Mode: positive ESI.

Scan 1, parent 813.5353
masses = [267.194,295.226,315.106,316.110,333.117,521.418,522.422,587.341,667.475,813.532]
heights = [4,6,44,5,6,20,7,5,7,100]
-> Likely formula C42H78O13 ([M+Na]+, ion C42H78NaO13+). Estimated probability 0.95. It comes off at 1117 s.
Peaks: 813.532 = C42H78NaO13+ precursor | 667.475 = C36H68NaO9+ | 587.341 = C28H52NaO11+ | 521.418 = C30H58NaO5+ | 333.117 = C12H22NaO9+ | 315.106 = C12H20NaO8+ | 267.194 = C14H28NaO3+
Structure candidates for C42H78O13 [M+Na]+, most likely first: CCCCCCCCCCCCCC(CC(=O)O)OC(=O)CC(CCCCCCCCCCC)OC1OC(C)C(O)C(O)C1OC1OC(C)C(O)C(O)C1O (in silico) (8%) | CCCCCCCCCCCCCC(CC(=O)OC(CCCCCCCCCCC)CC(=O)O)OC1OC(C)C(O)C(O)C1OC1OC(C)C(O)C(O)C1O (in silico) (5%) | none of these (87%)

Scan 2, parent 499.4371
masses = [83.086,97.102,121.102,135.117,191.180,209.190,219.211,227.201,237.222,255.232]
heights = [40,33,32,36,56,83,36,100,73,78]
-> Composition C30H59O5+; not identified further. Class: Fatty Acyls. Estimated probability 0.96. It comes off at 1117 s.
Peaks: 255.232 = C16H31O2+ | 237.222 = C16H29O+ | 227.201 = C14H27O2+ | 219.211 = C16H27+ | 209.190 = C14H25O+ | 191.180 = C14H23+ | 135.117 = C10H15+ | 121.102 = C9H13+ | 97.102 = C7H13+ | 83.086 = C6H11+

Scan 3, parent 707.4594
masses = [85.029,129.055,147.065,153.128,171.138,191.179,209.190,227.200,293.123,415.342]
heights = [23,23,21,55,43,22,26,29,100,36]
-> Likely formula C36H66O13 ([M+H]+, ion C36H67O13+). Estimated probability 1.00. It comes off at 871 s.
Peaks: 415.342 = C24H47O5+ | 293.123 = C12H21O8+ | 227.200 = C14H27O2+ | 209.190 = C14H25O+ | 191.179 = C14H23+ | 171.138 = C10H19O2+ | 153.128 = C10H17O+ | 147.065 = C6H11O4+ | 129.055 = C6H9O3+ | 85.029 = C4H5O2+
Structure candidates for C36H66O13 [M+H]+, most likely first: CCCCCCCCCCCC(CC(=O)OC(CCCCCCC)CC(=O)O)OC1OC(C)C(O)C(O)C1OC1OC(C)C(O)C(O)C1O (in silico) (9%) | CCCCCCCCCCCC(CC(=O)O)OC(=O)CC(CCCCCCC)OC1OC(C)C(O)C(O)C1OC1OC(C)C(O)C(O)C1O (in silico) (5%) | none of these (86%)

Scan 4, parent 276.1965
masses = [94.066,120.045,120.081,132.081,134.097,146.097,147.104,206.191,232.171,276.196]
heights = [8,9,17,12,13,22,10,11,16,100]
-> Composition C17H26NO2+; not identified further. Estimated probability 1.00. It comes off at 722 s.
Peaks: 276.196 = C17H26NO2+ precursor | 206.191 = C14H24N+ (loss of C3H2O2) | 146.097 = C10H12N+ | 134.097 = C9H12N+ | 132.081 = C9H10N+ | 120.081 = C8H10N+ | 120.045 = C7H6NO+ | 94.066 = C6H8N+

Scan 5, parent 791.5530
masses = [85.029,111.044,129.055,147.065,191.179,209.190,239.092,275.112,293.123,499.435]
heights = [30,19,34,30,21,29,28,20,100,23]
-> Likely formula C42H78O13 ([M+H]+, ion C42H79O13+). Estimated probability 0.96. It comes off at 1118 s.
Peaks: 293.123 = C12H21O8+ | 275.112 = C12H19O7+ | 239.092 = C12H15O5+ | 209.190 = C14H25O+ | 191.179 = C14H23+ | 147.065 = C6H11O4+ | 129.055 = C6H9O3+ | 111.044 = C6H7O2+ | 85.029 = C4H5O2+
Structure candidates for C42H78O13 [M+H]+, most likely first: CCCCCCCCCCCCCC(CC(=O)O)OC(=O)CC(CCCCCCCCCCC)OC1OC(C)C(O)C(O)C1OC1OC(C)C(O)C(O)C1O (in silico) (9%) | CCCCCCCCCCCCCC(CC(=O)OC(CCCCCCCCCCC)CC(=O)O)OC1OC(C)C(O)C(O)C1OC1OC(C)C(O)C(O)C1O (in silico) (3%) | none of these (88%)

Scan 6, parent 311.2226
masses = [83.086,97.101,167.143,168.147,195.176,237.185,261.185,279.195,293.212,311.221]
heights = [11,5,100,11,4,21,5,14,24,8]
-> Composition C18H31O4+; not identified further. Estimated probability 0.96. It comes off at 853 s.
Peaks: 311.221 = C18H31O4+ precursor | 293.212 = C18H29O3+ (loss of H2O) | 279.195 = C17H27O3+ (loss of CH4O) | 261.185 = C17H25O2+ (loss of CH6O2) | 237.185 = C15H25O2+ (loss of C3H6O2) | 167.143 = C11H19O+ | 97.101 = C7H13+ | 83.086 = C6H11+

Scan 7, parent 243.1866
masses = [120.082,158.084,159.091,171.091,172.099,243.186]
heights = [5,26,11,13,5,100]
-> Likely formula C16H22N2 ([M+H]+, ion C16H23N2+). Estimated probability 0.99. It comes off at 664 s.
Peaks: 243.186 = C16H23N2+ precursor | 171.091 = C11H11N2+ (loss of C5H12) | 158.084 = C10H10N2+• | 120.082 = C8H10N+
Structure candidates for C16H22N2 [M+H]+, most likely first: 2-heptylquinolin-4-amine, CCCCCCCc1cc(N)c2ccccc2n1 (42%) | 2-heptyl-4-methylquinazoline, CCCCCCCc1nc(C)c2ccccc2n1 (7%) | 2-butyl-3-propylquinolin-4-amine, CCCCc1nc2ccccc2c(N)c1CCC (5%) | 2-heptyl-4-methylidene-1H-1,6-naphthyridine, C=C1C=C(CCCCCCC)Nc2ccncc21 (4%) | none of these (42%)

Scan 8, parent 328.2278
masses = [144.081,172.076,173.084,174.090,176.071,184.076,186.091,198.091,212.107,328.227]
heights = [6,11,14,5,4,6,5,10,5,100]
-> Formula C21H29NO2 ([M+H]+), rings plus double bonds: 8. No structure assigned. It comes off at 747 s.
Peaks: 328.227 = C21H30NO2+ precursor | 212.107 = C14H14NO+ | 198.091 = C13H12NO+ | 186.091 = C12H12NO+ | 184.076 = C12H10NO+ | 176.071 = C10H10NO2+ | 173.084 = C11H11NO+• | 172.076 = C11H10NO+ | 144.081 = C10H10N+

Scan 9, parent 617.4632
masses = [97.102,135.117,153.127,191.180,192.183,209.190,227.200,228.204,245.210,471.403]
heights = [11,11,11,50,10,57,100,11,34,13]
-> Likely formula C34H64O9 ([M+H]+, ion C34H65O9+). Estimated probability 0.98. It comes off at 1042 s.
Peaks: 227.200 = C14H27O2+ | 209.190 = C14H25O+ | 191.180 = C14H23+ | 153.127 = C10H17O+ | 135.117 = C10H15+ | 97.102 = C7H13+
Structure candidates for C34H64O9 [M+H]+, most likely first: CCCCCCCCCCCC(CC(=O)O)OC(=O)CC(CCCCCCCCCCC)OC1OC(C)C(O)C(O)C1O (44%) | none of these (56%)

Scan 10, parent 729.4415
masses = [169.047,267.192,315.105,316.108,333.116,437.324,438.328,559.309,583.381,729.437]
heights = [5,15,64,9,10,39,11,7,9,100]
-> Likely formula C36H66O13 ([M+Na]+, ion C36H66NaO13+). Class: Fatty Acyls. Estimated probability 0.98. It comes off at 871 s.
Peaks: 729.437 = C36H66NaO13+ precursor | 583.381 = C30H56NaO9+ | 559.309 = C26H48NaO11+ | 437.324 = C24H46NaO5+ | 333.116 = C12H22NaO9+ | 315.105 = C12H20NaO8+ | 169.047 = C6H10NaO4+
Structure candidates for C36H66O13 [M+Na]+, most likely first: CCCCCCCCCCCC(CC(=O)OC(CCCCCCC)CC(=O)O)OC1OC(C)C(O)C(O)C1OC1OC(C)C(O)C(O)C1O (in silico) (19%) | none of these (81%)

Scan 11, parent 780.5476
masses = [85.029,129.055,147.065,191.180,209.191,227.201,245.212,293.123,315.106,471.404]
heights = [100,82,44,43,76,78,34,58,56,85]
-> Likely formula C40H74O13 ([M+NH4]+, ion C40H78NO13+). Estimated probability 0.96. It comes off at 1046 s.
Peaks: 471.404 = C28H55O5+ | 293.123 = C12H21O8+ | 245.212 = C14H29O3+ | 227.201 = C14H27O2+ | 209.191 = C14H25O+ | 191.180 = C14H23+ | 147.065 = C6H11O4+ | 129.055 = C6H9O3+ | 85.029 = C4H5O2+
Structure candidates for C40H74O13 [M+NH4]+, most likely first: CCCCCCCCCCCC(CC(=O)O)OC(=O)CC(CCCCCCCCCCC)OC1OC(C)C(O)C(O)C1OC1OC(C)C(O)C(O)C1O (43%) | none of these (57%)

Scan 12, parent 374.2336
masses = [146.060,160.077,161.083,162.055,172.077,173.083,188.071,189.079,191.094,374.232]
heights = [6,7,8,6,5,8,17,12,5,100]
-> Composition C22H32NO4+; not identified further. Estimated probability 0.97. It comes off at 753 s.
Peaks: 374.232 = C22H32NO4+ precursor | 191.094 = C11H13NO2+• | 189.079 = C11H11NO2+• | 188.071 = C11H10NO2+ | 173.083 = C11H11NO+• | 172.077 = C11H10NO+ | 162.055 = C9H8NO2+ | 161.083 = C10H11NO+• | 160.077 = C10H10NO+ | 146.060 = C9H8NO+

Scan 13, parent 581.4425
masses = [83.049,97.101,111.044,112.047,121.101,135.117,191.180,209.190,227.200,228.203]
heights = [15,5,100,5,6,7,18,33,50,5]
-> Level 4: C34H60O7 | [M+H]+. It comes off at 1040 s.
Peaks: 227.200 = C14H27O2+ | 209.190 = C14H25O+ | 191.180 = C14H23+ | 135.117 = C10H15+ | 121.101 = C9H13+ | 111.044 = C6H7O2+ | 97.101 = C7H13+ | 83.049 = C5H7O+

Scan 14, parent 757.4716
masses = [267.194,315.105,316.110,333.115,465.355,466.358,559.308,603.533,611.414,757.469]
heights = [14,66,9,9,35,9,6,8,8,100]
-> Likely formula C38H70O13 ([M+Na]+, ion C38H70NaO13+). Class: Fatty Acyls. Estimated probability 0.96. It comes off at 957 s.
Peaks: 757.469 = C38H70NaO13+ precursor | 611.414 = C32H60NaO9+ | 465.355 = C26H50NaO5+ | 333.115 = C12H22NaO9+ | 315.105 = C12H20NaO8+ | 267.194 = C14H28NaO3+
Structure candidates for C38H70O13 [M+Na]+, most likely first: CCCCCCCCCCCC(CC(=O)OC(CCCCCCCCC)CC(=O)O)OC1OC(C)C(O)C(O)C1OC1OC(C)C(O)C(O)C1O (in silico) (21%) | none of these (79%)

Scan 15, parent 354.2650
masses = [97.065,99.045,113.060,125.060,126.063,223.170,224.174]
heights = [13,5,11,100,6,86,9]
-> Composition C20H36NO4+; not identified further. Estimated probability 0.91. It comes off at 721 s.
Peaks: 223.170 = C14H23O2+ | 125.060 = C7H9O2+ | 113.060 = C6H9O2+ | 99.045 = C5H7O2+ | 97.065 = C6H9O+

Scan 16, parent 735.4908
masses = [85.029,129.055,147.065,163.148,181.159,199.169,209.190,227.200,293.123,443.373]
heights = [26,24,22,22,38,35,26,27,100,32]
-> Likely formula C38H70O13 ([M+H]+, ion C38H71O13+). Class: Fatty Acyls. Estimated probability 1.00. It comes off at 954 s.
Peaks: 443.373 = C26H51O5+ | 293.123 = C12H21O8+ | 227.200 = C14H27O2+ | 209.190 = C14H25O+ | 199.169 = C12H23O2+ | 181.159 = C12H21O+ | 163.148 = C12H19+ | 147.065 = C6H11O4+ | 129.055 = C6H9O3+ | 85.029 = C4H5O2+
Structure candidates for C38H70O13 [M+H]+, most likely first: CCCCCCCCCCCC(CC(=O)OC(CCCCCCCCC)CC(=O)O)OC1OC(C)C(O)C(O)C1OC1OC(C)C(O)C(O)C1O (in silico) (12%) | CCCCCCCCCCCC(CC(=O)O)OC(=O)CC(CCCCCCCCC)OC1OC(C)C(O)C(O)C1OC1OC(C)C(O)C(O)C1O (in silico) (6%) | none of these (82%)

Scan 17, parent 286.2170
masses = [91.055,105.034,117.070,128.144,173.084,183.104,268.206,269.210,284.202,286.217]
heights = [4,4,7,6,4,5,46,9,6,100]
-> Likely formula C19H27NO ([M+H]+, ion C19H28NO+). Estimated probability 0.97. It comes off at 722 s.
Peaks: 286.217 = C19H28NO+ precursor | 268.206 = C19H26N+ (loss of H2O) | 183.104 = C13H13N+• | 128.144 = C8H18N+ | 117.070 = C9H9+ | 105.034 = C7H5O+ | 91.055 = C7H7+
Structure candidates for C19H27NO [M+H]+, most likely first: 1-(4-methylquinolin-2-yl)nonan-1-ol, CCCCCCCCC(O)c1cc(C)c2ccccc2n1 (20%) | none of these (80%)

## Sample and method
Organism: Burkholderia
Instrument: impact
Run details: strain: Burkholderia multivorans CF-1; medium: LB; time: 24 h; extract: solid-phase extraction
Dataset: Burkholderia trimethoprim LB
Tags: Burkholderia, Trimethoprim
